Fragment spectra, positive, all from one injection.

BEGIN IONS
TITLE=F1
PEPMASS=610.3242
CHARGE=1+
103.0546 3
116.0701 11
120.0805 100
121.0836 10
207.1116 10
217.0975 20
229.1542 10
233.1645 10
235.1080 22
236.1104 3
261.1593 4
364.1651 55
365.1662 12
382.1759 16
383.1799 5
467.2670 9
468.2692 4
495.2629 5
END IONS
C32H44N5O7+; most likely C32H43N5O7 as [M+H]+. No structure assigned. Class: Polypeptides. Retention 4.4 min.
Chance of each structure for C32H43N5O7 [M+H]+: CC(C)CC(NC(=O)C(Cc1ccccc1)NC(=O)C(CO)NC(=O)C(N)Cc1ccccc1)C(=O)N1CCCC1C(=O)O (in silico), p=0.14; CCC(C)C(NC(=O)C(Cc1ccccc1)NC(=O)C(CO)NC(=O)C(N)Cc1ccccc1)C(=O)N1CCCC1C(=O)O (in silico), p=0.10; none of these, p=0.76
Peaks: 467.2670 = C31H35N2O2+; 382.1759 = C21H24N3O4+; 364.1651 = C21H22N3O3+; 261.1593 = C15H21N2O2+; 235.1080 = C12H15N2O3+; 233.1645 = C14H21N2O+; 229.1542 = C11H21N2O3+; 217.0975 = C12H13N2O2+; 207.1116 = C11H15N2O2+; 120.0805 = C8H10N+; 116.0701 = C5H10NO2+

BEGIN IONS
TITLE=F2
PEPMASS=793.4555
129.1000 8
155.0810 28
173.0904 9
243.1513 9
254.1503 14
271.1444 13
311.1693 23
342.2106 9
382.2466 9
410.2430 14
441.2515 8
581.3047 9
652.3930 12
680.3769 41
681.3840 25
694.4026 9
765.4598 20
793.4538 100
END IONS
Unknown. Retention 4.6 min.

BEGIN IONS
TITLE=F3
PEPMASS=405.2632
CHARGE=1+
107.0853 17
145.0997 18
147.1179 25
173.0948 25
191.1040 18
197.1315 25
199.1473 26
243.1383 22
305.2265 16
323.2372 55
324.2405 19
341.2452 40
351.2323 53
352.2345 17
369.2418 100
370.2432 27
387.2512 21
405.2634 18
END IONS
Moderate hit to 3a-7,12-diketo-cholanic-acid, C1CC2C3C(=O)CC4CC(O)CCC4(C)C3CC(=O)C2(C)C1C(C)CCC(=O)O; C24H36O5 as [M+H]+. The formula is firmer than the structure. Compound class: Lipids and lipid-like molecules > Steroids and steroid derivatives. Retention 4.9 min.
Peaks: 405.2634 = precursor; 387.2512 = C24H35O4+; 369.2418 = C24H33O3+; 351.2323 = C24H31O2+; 341.2452 = C23H33O2+; 323.2372 = C23H31O+; 305.2265 = C23H29+; 243.1383 = C16H19O2+; 199.1473 = C15H19+; 197.1315 = C15H17+; 107.0853 = C8H11+

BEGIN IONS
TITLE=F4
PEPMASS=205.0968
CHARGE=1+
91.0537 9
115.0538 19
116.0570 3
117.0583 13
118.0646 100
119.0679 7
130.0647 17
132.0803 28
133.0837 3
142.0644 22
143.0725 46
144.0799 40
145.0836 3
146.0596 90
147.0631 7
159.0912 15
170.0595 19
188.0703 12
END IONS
[M+H]+, C11H12N2O2, c1ccc2c(CC(N)C(=O)O)c[nH]c2c1, Tryptophan [level 2]. (Indoles and derivatives). Retention 2.8 min.
Peaks: 188.0703 = C11H10NO2+; 170.0595 = C11H8NO+; 159.0912 = C10H11N2+ tryptophan immonium; 146.0596 = C9H8NO+; 144.0799 = C10H10N+; 143.0725 = C10H9N+•; 142.0644 = C10H8N+; 132.0803 = C9H10N+ (piece *Cc1c[nH]c2ccccc12); 130.0647 = C9H8N+ indolylmethyl (quinolinium); 118.0646 = C8H8N+ (piece *c1c[nH]c2ccccc12); 115.0538 = C9H7+; 91.0537 = C7H7+

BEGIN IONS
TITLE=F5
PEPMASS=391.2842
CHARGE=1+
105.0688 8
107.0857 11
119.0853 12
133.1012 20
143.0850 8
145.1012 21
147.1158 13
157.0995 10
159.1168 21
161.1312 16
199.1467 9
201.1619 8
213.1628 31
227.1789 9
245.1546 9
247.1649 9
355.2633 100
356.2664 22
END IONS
Neutral formula C24H40O5 ([M+H-H2O]+); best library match cholic acid, SMILES CC(CCC(=O)O)C1CCC2C3C(O)CC4CC(O)CCC4(C)C3CC(O)C12C. Stereochemistry is not determined. Compound class: Lipids and lipid-like molecules > Steroids and steroid derivatives. Retention 5.6 min.
Peaks: 355.2633 = C24H35O2+; 227.1789 = C17H23+; 213.1628 = C16H21+; 199.1467 = C15H19+; 161.1312 = C12H17+; 159.1168 = C12H15+; 147.1158 = C11H15+; 145.1012 = C11H13+; 133.1012 = C10H13+; 119.0853 = C9H11+; 107.0857 = C8H11+; 105.0688 = C8H9+

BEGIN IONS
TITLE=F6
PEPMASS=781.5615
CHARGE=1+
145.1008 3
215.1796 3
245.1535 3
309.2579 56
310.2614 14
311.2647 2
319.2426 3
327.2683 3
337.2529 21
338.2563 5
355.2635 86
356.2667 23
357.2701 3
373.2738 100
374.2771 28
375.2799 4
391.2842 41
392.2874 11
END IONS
Ion formula C48H77O8+; adduct and structure open. Class: Steroids and steroid derivatives. Retention 6.0 min.
Peaks: 391.2842 = C24H39O4+; 373.2738 = C24H37O3+; 355.2635 = C24H35O2+; 337.2529 = C24H33O+; 309.2579 = C23H33+

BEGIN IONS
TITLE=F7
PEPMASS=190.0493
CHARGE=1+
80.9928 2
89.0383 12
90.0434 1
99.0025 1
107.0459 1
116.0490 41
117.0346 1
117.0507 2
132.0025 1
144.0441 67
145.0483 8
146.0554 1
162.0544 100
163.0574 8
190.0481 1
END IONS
Kynurenic acid, C10H7NO3, [M+H]+, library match (level 2). SMILES O=C(O)c1cc(O)c2ccccc2n1 The isomer 1-oxo-1,2-dihydroisoquinoline-3-carboxylic acid (O=C(O)c1cc2ccccc2c(=O)[nH]1) fits about as well. (Organoheterocyclic compounds > Quinolines and derivatives). Retention 3.1 min.
Peaks: 190.0481 = precursor; 162.0544 = C9H8NO2+; 144.0441 = C9H6NO+; 116.0490 = C8H6N+; 89.0383 = C7H5+

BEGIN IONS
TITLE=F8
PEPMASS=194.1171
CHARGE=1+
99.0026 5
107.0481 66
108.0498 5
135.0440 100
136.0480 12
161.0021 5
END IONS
Ion formula C11H16NO2+; adduct and structure open. Retention 2.6 min.
Chance of each structure: (4-carboxyphenyl)methyl-trimethylazanium, C[N+](C)(C)Cc1ccc(C(=O)O)cc1 as [M]+, p=0.14; 2-phenyl-2-(trimethylazaniumyl)acetate, C[N+](C)(C)C(C(=O)[O-])c1ccccc1 as [M+H]+, p=0.03; C[N+](C)(C)CC(=O)c1ccc(O)cc1 as [M]+ (in silico), p=0.03; none of these, p=0.80
Peaks: 135.0440 = C8H7O2+; 107.0481 = C7H7O+

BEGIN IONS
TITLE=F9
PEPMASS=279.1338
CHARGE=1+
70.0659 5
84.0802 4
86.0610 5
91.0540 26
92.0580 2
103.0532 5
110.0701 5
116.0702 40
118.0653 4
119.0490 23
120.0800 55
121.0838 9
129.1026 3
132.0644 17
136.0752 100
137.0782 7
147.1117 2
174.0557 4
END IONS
Tentative: tyrosyl-proline (C14H18N2O4, [M+H]+), NC(Cc1ccc(O)cc1)C(=O)N1CCCC1C(=O)O, or a close isomer. (Organic acids and derivatives / Carboxylic acids and derivatives). Retention 2.8 min.
Peaks: 136.0752 = C8H10NO+; 132.0644 = C5H10NO3+; 120.0800 = C8H10N+; 119.0490 = C8H7O+; 116.0702 = C5H10NO2+; 91.0540 = C7H7+; 84.0802 = C5H10N+; 70.0659 = C4H8N+

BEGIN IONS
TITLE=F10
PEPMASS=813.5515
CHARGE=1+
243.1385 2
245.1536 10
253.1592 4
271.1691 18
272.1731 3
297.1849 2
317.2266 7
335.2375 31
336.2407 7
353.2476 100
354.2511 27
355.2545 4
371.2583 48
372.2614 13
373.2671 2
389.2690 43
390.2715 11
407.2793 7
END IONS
Ion formula C48H77O10+; adduct and structure open. Class: Steroids and steroid derivatives. Retention 5.3 min.
Peaks: 407.2793 = C24H39O5+; 389.2690 = C24H37O4+; 371.2583 = C24H35O3+; 353.2476 = C24H33O2+; 335.2375 = C24H31O+; 317.2266 = C24H29+; 271.1691 = C18H23O2+; 245.1536 = C16H21O2+

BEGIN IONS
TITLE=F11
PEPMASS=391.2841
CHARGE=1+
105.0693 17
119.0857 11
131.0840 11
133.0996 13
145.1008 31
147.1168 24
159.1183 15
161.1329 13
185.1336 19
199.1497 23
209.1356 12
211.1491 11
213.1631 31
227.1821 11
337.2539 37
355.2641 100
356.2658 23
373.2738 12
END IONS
cholic acid, C24H40O5, [M+H-H2O]+, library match (level 2). SMILES CC(CCC(=O)O)C1CCC2C3C(O)CC4CC(O)CCC4(C)C3CC(O)C12C Could also be 3a,4b,7a-trihydroxy-5b-cholanoic acid (CC(CCC(=O)O)C1CCC2C3C(O)CC4C(O)C(O)CCC4(C)C3CCC12C). Class: Steroids and steroid derivatives. Retention 5.0 min.
Peaks: 373.2738 = C24H37O3+; 355.2641 = C24H35O2+; 213.1631 = C16H21+; 161.1329 = C12H17+; 147.1168 = C11H15+; 145.1008 = C11H13+; 119.0857 = C9H11+; 105.0693 = C8H9+

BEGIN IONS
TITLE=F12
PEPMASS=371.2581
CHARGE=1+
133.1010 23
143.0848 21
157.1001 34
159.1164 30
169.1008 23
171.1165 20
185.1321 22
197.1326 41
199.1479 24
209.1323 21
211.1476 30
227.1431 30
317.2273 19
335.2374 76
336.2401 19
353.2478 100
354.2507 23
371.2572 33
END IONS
Ion formula C24H35O3+; adduct and structure open. Class: Steroids and steroid derivatives. Possibly formed in the source. Retention 5.3 min.
Peaks: 371.2572 = precursor; 353.2478 = C24H33O2+; 335.2374 = C24H31O+; 317.2273 = C24H29+; 227.1431 = C16H19O+; 211.1476 = C16H19+; 209.1323 = C16H17+; 199.1479 = C15H19+; 197.1326 = C15H17+; 185.1321 = C14H17+; 171.1165 = C13H15+; 169.1008 = C13H13+; 159.1164 = C12H15+; 157.1001 = C12H13+; 143.0848 = C11H11+; 133.1010 = C10H13+

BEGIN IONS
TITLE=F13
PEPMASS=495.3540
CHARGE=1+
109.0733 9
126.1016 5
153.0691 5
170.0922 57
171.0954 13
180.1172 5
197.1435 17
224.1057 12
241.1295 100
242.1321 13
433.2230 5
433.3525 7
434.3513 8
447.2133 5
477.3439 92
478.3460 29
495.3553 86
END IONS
C26H47N4O5+; most likely C26H46N4O5 as [M+H]+. No structure assigned. Retention 5.1 min.
Chance of each structure for C26H46N4O5 [M+H]+: CCCCCCCCCCCCCC(O)CC(=O)NCCC(=O)NC(Cc1cncn1C)C(=O)O (in silico), p=0.06; Cn1cncc1CC(NC(=O)CCNC(=O)CCCCCCCCCCCCCCCO)C(=O)O (in silico), p=0.04; none of these, p=0.90
Peaks: 495.3553 = precursor; 477.3439 = C26H45N4O4+; 433.3525 = C25H45N4O2+; 241.1295 = C10H17N4O3+; 224.1057 = C15H14NO+; 170.0922 = C7H12N3O2+; 153.0691 = C12H9+; 126.1016 = C6H12N3+

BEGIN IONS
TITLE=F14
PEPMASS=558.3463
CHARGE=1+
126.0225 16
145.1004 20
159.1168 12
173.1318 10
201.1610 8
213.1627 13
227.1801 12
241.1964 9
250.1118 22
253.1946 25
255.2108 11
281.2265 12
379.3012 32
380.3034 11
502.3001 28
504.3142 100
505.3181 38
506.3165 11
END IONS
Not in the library, but it fragments like a known compound (CC(CCC(O)C(C)C(=O)NCCS(=O)(=O)O)C1CCC2C3C(O)CC4CC(O)CCC4(C)C3CC(O)C12C) offset by -15.9949 = -O. (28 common, 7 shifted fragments) So [M+H]+ of C29H51NO7S. Treat the relationship as a lead only. Retention 5.5 min.
Peaks: 504.3142 = C29H46NO4S+; 379.3012 = C24H43OS+; 281.2265 = C21H29+; 255.2108 = C19H27+; 253.1946 = C19H25+; 227.1801 = C17H23+; 213.1627 = C16H21+; 173.1318 = C13H17+; 159.1168 = C12H15+; 145.1004 = C11H13+; 126.0225 = C2H8NO3S+

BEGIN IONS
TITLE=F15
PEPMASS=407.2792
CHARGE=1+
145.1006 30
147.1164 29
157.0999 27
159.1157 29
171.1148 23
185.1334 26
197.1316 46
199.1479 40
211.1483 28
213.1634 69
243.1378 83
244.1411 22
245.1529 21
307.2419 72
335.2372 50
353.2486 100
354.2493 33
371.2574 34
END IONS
Neutral formula C24H38O5 ([M+H]+); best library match 3-alpha-7-beta-12-keto, SMILES CC12C(=O)CC3C(C(O)CC4CC(O)CCC43C)C1CCC2C(C)CCC(=O)O. Class: Lipids and lipid-like molecules / Steroids and steroid derivatives. Retention 5.3 min.
Peaks: 371.2574 = C24H35O3+; 353.2486 = C24H33O2+; 335.2372 = C24H31O+; 307.2419 = C23H31+; 245.1529 = C16H21O2+; 213.1634 = C16H21+; 211.1483 = C16H19+; 199.1479 = C15H19+; 197.1316 = C15H17+; 159.1157 = C12H15+; 157.0999 = C12H13+; 147.1164 = C11H15+; 145.1006 = C11H13+

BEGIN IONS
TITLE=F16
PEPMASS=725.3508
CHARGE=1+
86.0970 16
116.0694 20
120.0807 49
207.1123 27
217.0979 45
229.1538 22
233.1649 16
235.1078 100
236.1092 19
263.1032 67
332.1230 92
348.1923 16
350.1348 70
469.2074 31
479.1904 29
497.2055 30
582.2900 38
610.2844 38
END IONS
C36H49N6O10+; most likely C36H48N6O10 as [M+H]+. No structure assigned. Retention 4.6 min.
Peaks: 610.2844 = C31H40N5O8+; 582.2900 = C30H40N5O7+; 497.2055 = C27H31NO8+•; 350.1348 = C16H20N3O6+; 332.1230 = C16H18N3O5+; 235.1078 = C12H15N2O3+; 233.1649 = C14H21N2O+; 229.1538 = C11H21N2O3+; 217.0979 = C12H13N2O2+; 207.1123 = C11H15N2O2+; 120.0807 = C8H10N+; 116.0694 = C5H10NO2+; 86.0970 = C5H12N+

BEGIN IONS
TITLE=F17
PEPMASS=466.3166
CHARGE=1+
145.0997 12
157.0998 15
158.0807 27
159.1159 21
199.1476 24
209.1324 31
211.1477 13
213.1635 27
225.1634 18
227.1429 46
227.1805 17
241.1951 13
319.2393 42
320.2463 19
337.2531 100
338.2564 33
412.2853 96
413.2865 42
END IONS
C26H43NO6, [M+H]+: glycocholic acid or an isomer (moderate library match). CC(CCC(=O)NCC(=O)O)C1CCC2C3C(O)CC4CC(O)CCC4(C)C3CC(O)C12C The spectrum does not separate it from glycohyocholic acid (CC(CCC(=O)NCC(=O)O)C1CCC2C3C(O)C(O)C4CC(O)CCC4(C)C3CCC12C). Class: Steroids and steroid derivatives. Retention 5.1 min.
Peaks: 412.2853 = C26H38NO3+; 337.2531 = C24H33O+; 241.1951 = C18H25+; 227.1429 = C16H19O+; 225.1634 = C17H21+; 213.1635 = C16H21+; 211.1477 = C16H19+; 209.1324 = C16H17+; 199.1476 = C15H19+; 159.1159 = C12H15+; 158.0807 = C7H12NO3+; 157.0998 = C12H13+

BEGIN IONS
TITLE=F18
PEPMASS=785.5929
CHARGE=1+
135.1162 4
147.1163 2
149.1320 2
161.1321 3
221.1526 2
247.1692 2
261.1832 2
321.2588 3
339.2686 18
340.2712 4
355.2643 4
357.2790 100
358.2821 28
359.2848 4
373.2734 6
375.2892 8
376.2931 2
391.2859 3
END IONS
Ion formula C48H81O8+; adduct and structure open. Class: Steroids and steroid derivatives. Retention 6.0 min.
Chance of each structure for C24H40O4 [2M+H]+: Deoxycholic acid, CC(CCC(=O)O)C1CCC2C3CCC4CC(O)CCC4(C)C3CC(O)C12C, p=0.30; ChenoDeoxyCholic acid, CC(CCC(=O)O)C1CCC2C3C(O)CC4CC(O)CCC4(C)C3CCC12C, p=0.13; Hyodeoxycholic acid, CC(CCC(=O)O)C1CCC2C3CC(O)C4CC(O)CCC4(C)C3CCC12C, p=0.05; CC(CCC(=O)O)C1CCC2C3CCC4CC(O)CCC4(C)C3C(O)CC12C, p=0.04; 1beta,3alpha-Dihydroxy-5beta-cholan-24-oic Acid, CC(CCC(=O)O)C1CCC2C3CCC4CC(O)CC(O)C4(C)C3CCC12C, p=0.03; none of these, p=0.45
Peaks: 375.2892 = C24H39O3+; 373.2734 = C24H37O3+; 357.2790 = C24H37O2+; 355.2643 = C24H35O2+; 339.2686 = C24H35O+

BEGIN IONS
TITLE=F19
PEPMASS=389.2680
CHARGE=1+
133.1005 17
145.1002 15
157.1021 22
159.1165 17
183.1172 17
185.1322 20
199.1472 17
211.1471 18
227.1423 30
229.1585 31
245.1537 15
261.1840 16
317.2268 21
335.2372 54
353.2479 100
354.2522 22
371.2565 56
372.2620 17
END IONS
Ion formula C24H37O4+; adduct and structure open. Class: Steroids and steroid derivatives. Retention 5.0 min.
Peaks: 371.2565 = C24H35O3+; 353.2479 = C24H33O2+; 335.2372 = C24H31O+; 317.2268 = C24H29+; 261.1840 = C17H25O2+; 245.1537 = C16H21O2+; 229.1585 = C16H21O+; 227.1423 = C16H19O+; 211.1471 = C16H19+; 199.1472 = C15H19+; 185.1322 = C14H17+; 183.1172 = C14H15+; 159.1165 = C12H15+; 145.1002 = C11H13+; 133.1005 = C10H13+

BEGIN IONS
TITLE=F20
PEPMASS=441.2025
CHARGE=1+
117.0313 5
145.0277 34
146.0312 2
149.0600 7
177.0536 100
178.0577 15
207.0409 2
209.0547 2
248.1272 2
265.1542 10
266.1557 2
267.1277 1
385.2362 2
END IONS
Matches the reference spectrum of Diferuloyl putrescine. Formula C24H28N2O6, ion [M+H]+, structure Oc1ccc(C=CC(=O)NCCCCNC(=O)C=Cc2ccc(O)c(OC)c2)cc1OC. Belongs to Benzenoids > Phenols. Retention 4.5 min.
Peaks: 265.1542 = C14H21N2O3+ (piece *NCCCCNC(=O)C=Cc1ccc(O)c(OC)c1); 248.1272 = C14H18NO3+ (piece *CCCCNC(=O)C=Cc1ccc(O)c(OC)c1); 177.0536 = C10H9O3+ feruloyl acylium; 149.0600 = C9H9O2+ (piece *C=Cc1ccc(O)c(OC)c1); 145.0277 = C9H5O2+

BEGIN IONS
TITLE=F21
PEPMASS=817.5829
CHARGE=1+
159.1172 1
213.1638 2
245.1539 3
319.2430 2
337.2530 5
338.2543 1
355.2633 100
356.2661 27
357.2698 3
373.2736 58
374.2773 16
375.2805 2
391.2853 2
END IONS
Ion formula C48H81O10+; adduct and structure open. Class: Steroids and steroid derivatives. Retention 5.6 min.
Chance of each structure for C24H40O5 [2M+H]+: cholic acid, CC(CCC(=O)O)C1CCC2C3C(O)CC4CC(O)CCC4(C)C3CC(O)C12C, p=0.30; none of these, p=0.70
Peaks: 373.2736 = C24H37O3+; 355.2633 = C24H35O2+; 337.2530 = C24H33O+

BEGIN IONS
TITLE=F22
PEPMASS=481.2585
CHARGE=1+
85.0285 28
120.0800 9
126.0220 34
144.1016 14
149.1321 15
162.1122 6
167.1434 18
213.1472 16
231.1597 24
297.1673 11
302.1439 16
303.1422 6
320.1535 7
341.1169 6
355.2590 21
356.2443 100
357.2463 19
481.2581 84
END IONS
C21H41N2O8S+; most likely C21H40N2O8S as [M+H]+. No structure assigned. Class: Fatty Acyls. Retention 4.0 min.
Chance of each structure for C21H40N2O8S [M+H]+: C[N+](C)(C)CC(CC(=O)[O-])OC(=O)CCCCCCCCCCC(=O)NCCS(=O)(=O)O (in silico), p=0.22; none of these, p=0.78
Peaks: 481.2581 = precursor; 356.2443 = C19H34NO5+; 355.2590 = C19H35N2O4+; 320.1535 = C14H26NO5S+; 297.1673 = C16H25O5+; 231.1597 = C12H23O4+; 213.1472 = C12H21O3+; 167.1434 = C11H19O+; 162.1122 = C7H16NO3+; 149.1321 = C11H17+; 144.1016 = C7H14NO2+; 126.0220 = C2H8NO3S+; 120.0800 = C8H10N+; 85.0285 = C4H5O2+

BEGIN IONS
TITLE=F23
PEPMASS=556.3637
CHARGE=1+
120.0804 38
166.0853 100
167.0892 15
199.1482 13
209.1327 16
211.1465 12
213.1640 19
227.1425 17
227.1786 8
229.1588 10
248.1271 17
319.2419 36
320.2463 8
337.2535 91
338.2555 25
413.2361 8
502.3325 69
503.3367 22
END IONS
Neutral formula C33H49NO6 ([M+H]+); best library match Phe-CA, SMILES CC(CCC(=O)NC(Cc1ccccc1)C(=O)O)C1CCC2C3C(O)CC4CC(O)CCC4(C)C3CC(O)C12C. Retention 5.9 min.
Peaks: 502.3325 = C33H44NO3+; 337.2535 = C24H33O+; 319.2419 = C24H31+; 248.1271 = C14H18NO3+ (piece *C(C)CCC(=O)NC(Cc1ccccc1)C(=O)O); 229.1588 = C16H21O+; 227.1786 = C17H23+; 227.1425 = C16H19O+; 213.1640 = C16H21+; 211.1465 = C16H19+; 209.1327 = C16H17+; 199.1482 = C15H19+; 166.0853 = C9H12NO2+ (piece *NC(Cc1ccccc1)C(=O)O); 120.0804 = C8H10N+ phenylalanine immonium

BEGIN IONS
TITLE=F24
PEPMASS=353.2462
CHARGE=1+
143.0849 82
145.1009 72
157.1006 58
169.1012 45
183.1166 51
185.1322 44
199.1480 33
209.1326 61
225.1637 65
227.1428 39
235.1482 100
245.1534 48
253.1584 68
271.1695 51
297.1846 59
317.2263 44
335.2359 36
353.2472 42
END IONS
Ion formula C24H33O2+; adduct and structure open. Class: Steroids and steroid derivatives. Possibly formed in the source. Retention 5.2 min.
Peaks: 353.2472 = precursor; 335.2359 = C24H31O+; 317.2263 = C24H29+; 297.1846 = C20H25O2+; 271.1695 = C18H23O2+; 253.1584 = C18H21O+; 245.1534 = C16H21O2+; 235.1482 = C18H19+; 227.1428 = C16H19O+; 225.1637 = C17H21+; 209.1326 = C16H17+; 199.1480 = C15H19+; 185.1322 = C14H17+; 183.1166 = C14H15+; 169.1012 = C13H13+; 157.1006 = C12H13+; 145.1009 = C11H13+; 143.0849 = C11H11+

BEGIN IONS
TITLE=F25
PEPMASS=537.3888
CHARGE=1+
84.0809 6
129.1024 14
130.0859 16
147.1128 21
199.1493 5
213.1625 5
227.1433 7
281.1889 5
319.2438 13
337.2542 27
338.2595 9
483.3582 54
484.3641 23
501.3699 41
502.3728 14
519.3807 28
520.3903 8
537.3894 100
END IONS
Level 2: Lys-CA | C30H52N2O6 | [M+H]+ | CC(CCC(=O)NC(CCCCN)C(=O)O)C1CCC2C3C(O)CC4CC(O)CCC4(C)C3CC(O)C12C. Retention 4.6 min.
Peaks: 537.3894 = precursor; 519.3807 = C30H51N2O5+; 501.3699 = C30H49N2O4+; 483.3582 = C30H47N2O3+; 227.1433 = C16H19O+; 213.1625 = C16H21+; 147.1128 = C6H15N2O2+ (piece *NC(CCCCN)C(=O)O); 130.0859 = C6H12NO2+ (piece *C(CCCCN)C(=O)O); 129.1024 = C6H13N2O+; 84.0809 = C5H10N+

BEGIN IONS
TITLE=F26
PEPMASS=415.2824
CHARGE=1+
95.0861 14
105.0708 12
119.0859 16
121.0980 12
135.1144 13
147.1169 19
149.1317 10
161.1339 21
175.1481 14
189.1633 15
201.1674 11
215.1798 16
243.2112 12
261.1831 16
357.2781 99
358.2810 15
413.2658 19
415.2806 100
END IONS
[M+Na]+ of C24H40O4. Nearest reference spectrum ChenoDeoxyCholic acid, CC(CCC(=O)O)C1CCC2C3C(O)CC4CC(O)CCC4(C)C3CCC12C; the fit is partial, so an isomer is as likely. The isomer Isodeoxycholic acid (CC(CCC(=O)O)C1CCC2C3C(O)CC4CCCCC4(C)C3CC(O)C12C) fits about as well. Compound class: Steroids and steroid derivatives. Retention 5.9 min.
Peaks: 415.2806 = precursor; 357.2781 = C24H37O2+; 243.2112 = C18H27+; 215.1798 = C16H23+; 189.1633 = C14H21+; 175.1481 = C13H19+; 149.1317 = C11H17+; 147.1169 = C11H15+; 119.0859 = C9H11+; 95.0861 = C7H11+

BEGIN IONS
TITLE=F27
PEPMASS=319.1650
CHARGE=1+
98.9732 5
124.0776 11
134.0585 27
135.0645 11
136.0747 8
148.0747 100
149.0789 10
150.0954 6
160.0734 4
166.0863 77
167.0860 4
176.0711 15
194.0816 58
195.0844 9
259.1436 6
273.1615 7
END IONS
C17H23N2O4+; most likely C17H22N2O4 as [M+H]+. No structure assigned. Retention 4.3 min.
Peaks: 259.1436 = C15H19N2O2+; 194.0816 = C10H12NO3+; 176.0711 = C10H10NO2+; 167.0860 = C13H11+; 166.0863 = C9H12NO2+; 148.0747 = C9H10NO+; 136.0747 = C8H10NO+

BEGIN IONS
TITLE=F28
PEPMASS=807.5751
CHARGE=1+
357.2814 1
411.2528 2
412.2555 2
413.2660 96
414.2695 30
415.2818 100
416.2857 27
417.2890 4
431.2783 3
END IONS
Ion formula C48H80NaO8+; adduct and structure open. Class: Steroids and steroid derivatives. Retention 6.0 min.

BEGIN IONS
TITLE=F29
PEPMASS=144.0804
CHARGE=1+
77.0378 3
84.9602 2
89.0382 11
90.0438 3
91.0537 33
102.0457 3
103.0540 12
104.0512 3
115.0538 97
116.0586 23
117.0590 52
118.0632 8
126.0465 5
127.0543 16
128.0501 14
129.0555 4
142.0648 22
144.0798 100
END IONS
Ion formula C10H10N+; adduct and structure open. Class: Indoles and derivatives. Retention 2.9 min.
Peaks: 144.0798 = precursor; 128.0501 = C9H6N+; 127.0543 = C10H7+; 115.0538 = C9H7+; 103.0540 = C8H7+; 91.0537 = C7H7+; 89.0382 = C7H5+

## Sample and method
Species: Acinonyx jubatus
Mass spectrometer: maXis
Treatment: diet change to new meat diet
Material: feces
Method: C18 positive ESI maXis
Time: DAY 2
Health: healthy
Data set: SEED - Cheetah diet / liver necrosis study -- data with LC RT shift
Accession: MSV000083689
